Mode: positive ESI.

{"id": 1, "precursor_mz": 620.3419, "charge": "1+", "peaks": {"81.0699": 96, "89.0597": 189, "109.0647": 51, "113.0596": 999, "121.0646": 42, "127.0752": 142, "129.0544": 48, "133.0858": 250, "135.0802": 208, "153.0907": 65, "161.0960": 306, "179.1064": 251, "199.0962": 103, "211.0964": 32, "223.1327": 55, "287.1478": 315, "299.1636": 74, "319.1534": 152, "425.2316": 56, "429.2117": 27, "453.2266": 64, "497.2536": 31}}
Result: Likely formula C33H46O10 ([M+NH4]+, ion C33H50NO10+). Estimated probability 0.93. Observed at 4.7 min.
Annotated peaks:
- 81.0699 C6H9+
- 89.0597 C4H9O2+
- 109.0647 C7H9O+
- 113.0596 C6H9O2+
- 121.0646 C8H9O+
- 127.0752 C7H11O2+
- 129.0544 C6H9O3+
- 133.0858 C6H13O3+
- 135.0802 C9H11O+
- 153.0907 C9H13O2+
- 161.0960 C11H13O+
- 179.1064 C11H15O2+
- 199.0962 C10H15O4+
- 223.1327 C13H19O3+
- 287.1478 C14H23O6+
- 299.1636 C19H23O3+
- 319.1534 C18H23O5+
- 425.2316 C26H33O5+

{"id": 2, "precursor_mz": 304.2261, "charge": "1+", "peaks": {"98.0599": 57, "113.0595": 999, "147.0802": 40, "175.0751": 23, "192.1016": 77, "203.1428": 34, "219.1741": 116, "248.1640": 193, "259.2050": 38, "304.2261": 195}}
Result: Best ion formula, uncertain: C19H30NO2+. Estimated probability 0.85. Observed at 4.7 min.
Annotated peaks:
- 98.0599 C5H8NO+
- 113.0595 C6H9O2+
- 147.0802 C10H11O+
- 192.1016 C11H14NO2+
- 219.1741 C15H23O+ loss of C4H7NO
- 248.1640 C15H22NO2+ loss of C4H8
- 304.2261 C19H30NO2+ (precursor)

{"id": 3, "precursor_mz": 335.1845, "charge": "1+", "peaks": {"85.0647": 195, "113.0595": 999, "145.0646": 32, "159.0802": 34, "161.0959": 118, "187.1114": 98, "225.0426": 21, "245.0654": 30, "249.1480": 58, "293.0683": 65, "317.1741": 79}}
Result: The ion is C19H27O5+. Estimated probability 0.98. Observed at 4.8 min.
Annotated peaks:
- 85.0647 C5H9O+
- 113.0595 C6H9O2+
- 161.0959 C11H13O+
- 187.1114 C13H15O+
- 249.1480 C15H21O3+ loss of C4H6O2
- 317.1741 C19H25O4+ loss of H2O

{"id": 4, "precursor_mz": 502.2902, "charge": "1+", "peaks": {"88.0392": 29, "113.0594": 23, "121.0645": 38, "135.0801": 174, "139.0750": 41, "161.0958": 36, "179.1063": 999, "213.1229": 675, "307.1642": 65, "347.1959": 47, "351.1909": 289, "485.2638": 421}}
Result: The ion is C27H40N3O6+. Estimated probability 0.94. Observed at 4.8 min.
Annotated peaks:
- 135.0801 C9H11O+
- 139.0750 C8H11O2+
- 179.1063 C11H15O2+
- 213.1229 C10H17N2O3+
- 307.1642 C16H23N2O4+
- 347.1959 C19H27N2O4+
- 351.1909 C18H27N2O5+
- 485.2638 C27H37N2O6+ loss of NH3

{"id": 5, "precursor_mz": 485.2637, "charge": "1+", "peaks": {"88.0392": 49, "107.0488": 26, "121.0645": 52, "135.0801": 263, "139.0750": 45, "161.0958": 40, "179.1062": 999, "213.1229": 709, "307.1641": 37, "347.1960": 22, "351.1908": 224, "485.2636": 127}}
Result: The ion is C27H37N2O6+. Estimated probability 0.96. Observed at 4.8 min.
Annotated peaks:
- 88.0392 C3H6NO2+
- 121.0645 C8H9O+
- 135.0801 C9H11O+
- 139.0750 C8H11O2+
- 161.0958 C11H13O+
- 179.1062 C11H15O2+
- 213.1229 C10H17N2O3+
- 351.1908 C18H27N2O5+
- 485.2636 C27H37N2O6+ (precursor)

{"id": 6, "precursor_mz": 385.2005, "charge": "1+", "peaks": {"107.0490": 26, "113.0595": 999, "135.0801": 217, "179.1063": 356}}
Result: Likely formula C23H28O5 ([M+H]+, ion C23H29O5+). Estimated probability 0.99. Observed at 5.0 min.
Structure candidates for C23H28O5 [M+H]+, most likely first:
- C=C(C)C(=O)OCCOc1ccc(C(C)(C)c2ccc(OCCO)cc2)cc1 (in silico): 19%
- not listed: 81%
Annotated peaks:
- 113.0595 C6H9O2+
- 135.0801 C9H11O+
- 179.1063 C11H15O2+

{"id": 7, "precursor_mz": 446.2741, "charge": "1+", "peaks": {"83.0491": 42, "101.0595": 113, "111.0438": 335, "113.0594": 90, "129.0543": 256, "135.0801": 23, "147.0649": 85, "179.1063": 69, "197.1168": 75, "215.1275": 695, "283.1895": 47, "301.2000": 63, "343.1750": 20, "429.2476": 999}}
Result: The ion is C22H40NO8+. Estimated probability 1.00. Observed at 5.1 min.
Annotated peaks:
- 83.0491 C5H7O+
- 101.0595 C5H9O2+
- 111.0438 C6H7O2+
- 113.0594 C6H9O2+
- 129.0543 C6H9O3+
- 147.0649 C6H11O4+
- 179.1063 C11H15O2+
- 197.1168 C11H17O3+
- 215.1275 C11H19O4+
- 283.1895 C16H27O4+
- 301.2000 C16H29O5+
- 429.2476 C22H37O8+ loss of NH3

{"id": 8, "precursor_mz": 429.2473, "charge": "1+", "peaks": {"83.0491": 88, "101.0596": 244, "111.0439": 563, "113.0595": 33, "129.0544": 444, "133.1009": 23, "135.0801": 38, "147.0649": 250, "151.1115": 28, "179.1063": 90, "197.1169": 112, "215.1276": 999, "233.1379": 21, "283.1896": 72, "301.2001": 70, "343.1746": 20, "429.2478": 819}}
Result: The ion is C22H37O8+. Estimated probability 0.99. Observed at 5.1 min.
Annotated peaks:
- 83.0491 C5H7O+
- 101.0596 C5H9O2+
- 111.0439 C6H7O2+
- 129.0544 C6H9O3+
- 147.0649 C6H11O4+
- 179.1063 C11H15O2+
- 197.1169 C11H17O3+
- 215.1276 C11H19O4+
- 283.1896 C16H27O4+
- 301.2001 C16H29O5+
- 429.2478 C22H37O8+ (precursor)

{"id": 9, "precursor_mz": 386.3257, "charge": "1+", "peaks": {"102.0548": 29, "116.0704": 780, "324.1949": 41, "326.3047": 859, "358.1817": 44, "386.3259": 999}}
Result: The ion is C22H44NO4+. Estimated probability 1.00. Observed at 5.1 min.
Annotated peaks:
- 116.0704 C5H10NO2+
- 326.3047 C20H40NO2+ loss of C2H4O2
- 386.3259 C22H44NO4+ (precursor)

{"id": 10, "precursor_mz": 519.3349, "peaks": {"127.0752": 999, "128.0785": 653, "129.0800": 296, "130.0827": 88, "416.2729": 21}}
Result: Unknown. Observed at 5.2 min.

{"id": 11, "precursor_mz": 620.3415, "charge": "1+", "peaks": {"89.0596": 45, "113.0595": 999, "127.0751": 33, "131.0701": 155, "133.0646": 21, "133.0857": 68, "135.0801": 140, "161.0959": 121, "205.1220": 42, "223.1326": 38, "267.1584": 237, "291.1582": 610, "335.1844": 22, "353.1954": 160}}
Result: Likely formula C33H46O10 ([M+NH4]+, ion C33H50NO10+). Likely class: Benzene and substituted derivatives. Estimated probability 0.90. Observed at 5.3 min.
Annotated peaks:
- 89.0596 C4H9O2+
- 113.0595 C6H9O2+
- 131.0701 C6H11O3+
- 133.0857 C6H13O3+
- 135.0801 C9H11O+
- 161.0959 C11H13O+
- 205.1220 C13H17O2+
- 267.1584 C15H23O4+
- 291.1582 C17H23O4+
- 353.1954 C19H29O6+

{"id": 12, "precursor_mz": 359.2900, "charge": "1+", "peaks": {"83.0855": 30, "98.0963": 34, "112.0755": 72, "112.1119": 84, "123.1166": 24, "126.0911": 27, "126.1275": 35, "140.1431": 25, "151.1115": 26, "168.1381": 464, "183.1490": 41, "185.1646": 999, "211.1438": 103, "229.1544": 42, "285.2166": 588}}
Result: Likely formula C19H38N2O4 ([M+H]+, ion C19H39N2O4+). Estimated probability 0.99. Observed at 5.4 min.
Structure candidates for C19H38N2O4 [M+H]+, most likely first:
- butyl N-[9-(butoxycarbonylamino)nonyl]carbamate, CCCCOC(=O)NCCCCCCCCCNC(=O)OCCCC: 24%
- not listed: 76%
Annotated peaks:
- 112.0755 C6H10NO+
- 112.1119 C7H14N+
- 168.1381 C10H18NO+
- 183.1490 C10H19N2O+
- 185.1646 C10H21N2O+
- 229.1544 C11H21N2O3+
- 285.2166 C15H29N2O3+ loss of C4H10O

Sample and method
Source: Homo sapiens
Instrument: Q Exactive
Preparation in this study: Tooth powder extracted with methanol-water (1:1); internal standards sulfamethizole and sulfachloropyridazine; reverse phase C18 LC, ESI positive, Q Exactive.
Clinical group: no disease reported
Material: tooth powder
Extract: methanol-water (1:1)
Method: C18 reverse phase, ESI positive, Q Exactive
Dataset: phase2 1000 teeth
